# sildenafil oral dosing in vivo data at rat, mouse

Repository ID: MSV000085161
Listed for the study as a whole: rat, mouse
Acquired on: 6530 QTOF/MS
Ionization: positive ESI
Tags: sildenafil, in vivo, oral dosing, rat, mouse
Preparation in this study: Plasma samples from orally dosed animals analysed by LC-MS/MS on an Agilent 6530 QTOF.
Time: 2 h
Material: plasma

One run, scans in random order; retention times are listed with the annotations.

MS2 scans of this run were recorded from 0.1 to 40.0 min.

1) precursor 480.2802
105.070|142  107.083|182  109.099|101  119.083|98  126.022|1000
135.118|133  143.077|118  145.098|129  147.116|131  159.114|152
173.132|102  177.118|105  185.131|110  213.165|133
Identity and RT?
The ion is C26H42NO5S+. Likely class: Steroids and steroid derivatives. Confidence 0.98. Elutes at 15.3 min.
Assigned peaks: 105.070 C8H9+; 126.022 C2H8NO3S+; 135.118 C10H15+; 147.116 C11H15+; 173.132 C13H17+; 213.165 C16H21+

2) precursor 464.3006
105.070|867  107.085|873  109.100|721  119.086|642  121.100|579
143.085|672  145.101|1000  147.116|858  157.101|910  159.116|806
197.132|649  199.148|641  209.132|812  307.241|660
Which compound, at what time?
The ion is C26H42NO6+. Likely class: Steroids and steroid derivatives. Confidence 1.00. Elutes at 22.8 min.
Assigned peaks: 105.070 C8H9+; 107.085 C8H11+; 109.100 C8H13+; 119.086 C9H11+; 121.100 C9H13+; 143.085 C11H11+; 145.101 C11H13+; 147.116 C11H15+; 157.101 C12H13+; 159.116 C12H15+; 197.132 C15H17+; 199.148 C15H19+; 209.132 C16H17+; 307.241 C23H31+

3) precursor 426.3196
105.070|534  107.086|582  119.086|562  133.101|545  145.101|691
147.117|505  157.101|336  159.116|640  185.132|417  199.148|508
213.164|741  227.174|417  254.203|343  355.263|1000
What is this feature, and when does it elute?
[M+NH4]+, C24H40O5, CC(CCC(=O)O)C1CCC2C3C(O)CC4CC(O)CCC4(C)C3CC(O)C12C, cholic acid [level 2]. Class: Lipids and lipid-like molecules > Steroids and steroid derivatives. Elutes at 33.6 min.
Assigned peaks: 105.070 C8H9+; 107.086 C8H11+; 119.086 C9H11+; 133.101 C10H13+; 145.101 C11H13+; 147.117 C11H15+; 157.101 C12H13+; 159.116 C12H15+; 185.132 C14H17+; 199.148 C15H19+; 213.164 C16H21+; 355.263 C24H35O2+ loss of H9NO3

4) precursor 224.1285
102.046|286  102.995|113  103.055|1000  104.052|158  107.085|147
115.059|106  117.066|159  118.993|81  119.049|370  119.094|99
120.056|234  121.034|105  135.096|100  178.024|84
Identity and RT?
The ion is C12H18NO3+. Confidence 0.93. Elutes at 2.5 min.
Assigned peaks: 102.046 C8H6+•; 103.055 C8H7+; 107.085 C8H11+; 119.049 C8H7O+

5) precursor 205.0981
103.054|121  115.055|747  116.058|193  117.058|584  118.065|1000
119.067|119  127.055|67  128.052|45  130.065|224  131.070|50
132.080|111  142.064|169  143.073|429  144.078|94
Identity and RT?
C11H12N2O2, seen as [M+H]+. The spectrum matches Tryptophan, NC(Cc1c[nH]c2ccccc12)C(=O)O (MSI level 2). Isomers are not excluded. (Organoheterocyclic compounds > Indoles and derivatives). Elutes at 1.9 min.
Assigned peaks: 103.054 C8H7+; 115.055 C9H7+ loss of C2H6N2O2; 118.065 C8H8N+ from *c1c[nH]c2ccccc12; 127.055 C10H7+ loss of CH6N2O2; 130.065 C9H8N+ indolylmethyl (quinolinium); 132.080 C9H10N+ from *Cc1c[nH]c2ccccc12; 142.064 C10H8N+ loss of CH5NO2; 143.073 C10H9N+•

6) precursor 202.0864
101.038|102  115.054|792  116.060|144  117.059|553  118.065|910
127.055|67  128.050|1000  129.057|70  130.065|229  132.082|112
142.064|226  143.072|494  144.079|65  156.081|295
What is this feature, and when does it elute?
Level 3: related to the [M+H-H2O]+ ion of Indolelactic acid, O=C(O)C(O)Cc1c[nH]c2ccccc12, with +CH2 (+14.0157 Da). That gives C12H12NO2+. The formula is firmer than the structure. Elutes at 2.1 min.
Assigned peaks: 115.054 C9H7+ loss of C3H5NO2; 118.065 C8H8N+ loss of C4H4O2; 127.055 C10H7+ loss of C2H5NO2; 128.050 C9H6N+ loss of C3H6O2; 143.072 C10H9N+•; 156.081 C11H10N+ loss of CH2O2

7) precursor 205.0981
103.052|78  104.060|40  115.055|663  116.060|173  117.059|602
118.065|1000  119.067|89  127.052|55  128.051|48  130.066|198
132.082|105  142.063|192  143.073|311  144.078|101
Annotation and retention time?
Ion C11H13N2O2+, likely [M+H]+ of C11H12N2O2; structure open. Likely class: Indoles and derivatives. Confidence 0.84. Elutes at 2.4 min.
Possible structures for C11H12N2O2 [M+H]+ (probability): Tryptophan, NC(Cc1c[nH]c2ccccc12)C(=O)O: 15%; other: 85%
Assigned peaks: 115.055 C9H7+ loss of C2H6N2O2; 118.065 C8H8N+ loss of C3H5NO2; 130.066 C9H8N+ loss of C2H5NO2; 143.073 C10H9N+•

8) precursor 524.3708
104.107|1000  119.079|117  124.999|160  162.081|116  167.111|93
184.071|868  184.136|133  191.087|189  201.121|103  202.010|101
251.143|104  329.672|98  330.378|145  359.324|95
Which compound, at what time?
The ion is C26H55NO7P+. Confidence 0.99. Elutes at 33.3 min.
Assigned peaks: 104.107 C5H14NO+; 124.999 C2H6O4P+; 191.087 C15H11+; 202.010 C3H9NO7P+; 251.143 C18H19O+
